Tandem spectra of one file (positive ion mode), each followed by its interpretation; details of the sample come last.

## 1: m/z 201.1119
95.086 14 C7H11+
99.044 100 C5H7O2+
123.080 18 C8H11O+ (loss of C2H6O3)
125.060 13 C7H9O2+ (loss of C3H8O2)
127.075 20 C7H11O2+ (loss of C3H6O2)
137.096 21 C9H13O+ (loss of CH2O2 + H2O)
141.091 14 C8H13O2+ (loss of C2H4O2)
155.107 28 C9H15O2+ (loss of CH2O2)
165.091 30 C10H13O2+ (loss of 2 H2O)
183.102 56 C10H15O3+ (loss of H2O)
Annotation?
Composition C10H17O4+; not identified further. RT 1.5 min.

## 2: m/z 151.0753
56.965 8
81.070 15 C6H9+ (loss of C3H2O2)
91.054 9 C7H7+ (loss of C2H4O2)
95.086 23 C7H11+ (loss of C2O2)
105.070 22 C8H9+ (loss of CH2O2)
109.065 18 C7H9O+ (loss of C2H2O)
110.060 11
123.080 100 C8H11O+ (loss of CO)
128.019 9
151.076 21 C9H11O2+ precursor
Best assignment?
Composition C9H11O2+; not identified further. RT 1.6 min.
Possible structures for C9H12O3 [M+H-H2O]+ (probability): 4-(cyclopenten-1-yl)-4-oxobutanoic acid, O=C(O)CCC(=O)C1=CCCC1 0.12; 3-(4-oxocyclohex-2-en-1-yl)propanoic acid, O=C(O)CCC1C=CC(=O)CC1 0.08; not listed 0.80

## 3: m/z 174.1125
69.070 7 C5H9+
90.055 6 C3H8NO2+ (loss of C5H8O)
95.086 9 C7H11+ (loss of CH5NO3)
97.065 6 C6H9O+ (loss of C2H7NO2)
126.091 5 C7H12NO+ (loss of CH4O2)
138.091 6 C8H12NO+ (loss of 2 H2O)
139.075 6 C8H11O2+ (loss of H2O + NH3)
146.060 6
156.102 100 C8H14NO2+ (loss of H2O)
174.112 5 C8H16NO3+ precursor
What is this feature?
Ion C8H16NO3+, likely [M+H]+ of C8H15NO3; structure open. RT 1.6 min.

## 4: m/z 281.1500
72.081 9 C4H10N+
84.081 18 C5H10N+
86.097 16 C5H12N+
107.049 11 C7H7O+
110.060 9 C6H8NO+
114.066 10
136.076 8 C8H10NO+
168.102 10 C9H14NO2+
263.139 10 C14H19N2O3+ (loss of H2O)
281.149 100 C14H21N2O4+ precursor
Which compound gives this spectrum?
Ion C14H21N2O4+, likely [M+H]+ of C14H20N2O4; structure open. RT 1.7 min.

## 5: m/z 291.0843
70.065 9
84.081 6
123.044 51 C7H7O2+
139.039 100 C7H7O3+
147.044 19 C9H7O2+
161.060 5 C10H9O2+
165.055 18 C9H9O3+
207.065 8 C11H11O4+ (loss of C4H4O2)
272.091 5
273.123 7
What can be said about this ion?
Formula C15H14O6, ion [M+H]+. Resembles epicatechin (c1(O)cc(O)cc2c1CC(O)C(c1ccc(O)c(O)c1)O2) but not peak for peak; possibly an isomer. Ambiguous: 3`,4,4`,5,7-Pentahydroxyflavan (Oc1cc(O)c2c(c1)OC(c1ccc(O)c(O)c1)CC2O) fits too. Class: Phenylpropanoids and polyketides > Flavonoids. RT 1.7 min.

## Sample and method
Source: Homo sapiens
Mass spectrometer: Q Exactive
Preparation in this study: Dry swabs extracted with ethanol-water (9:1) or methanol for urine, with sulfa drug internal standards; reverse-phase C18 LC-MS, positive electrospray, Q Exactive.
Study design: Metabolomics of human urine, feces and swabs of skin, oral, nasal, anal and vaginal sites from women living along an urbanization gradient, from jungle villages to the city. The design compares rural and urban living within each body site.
Extract: ethanol-water (9:1)
Method: C18 positive ESI, Q Exactive
Material: feces
Clinical group: healthy
Title: Amerindians UrbanizationGradient
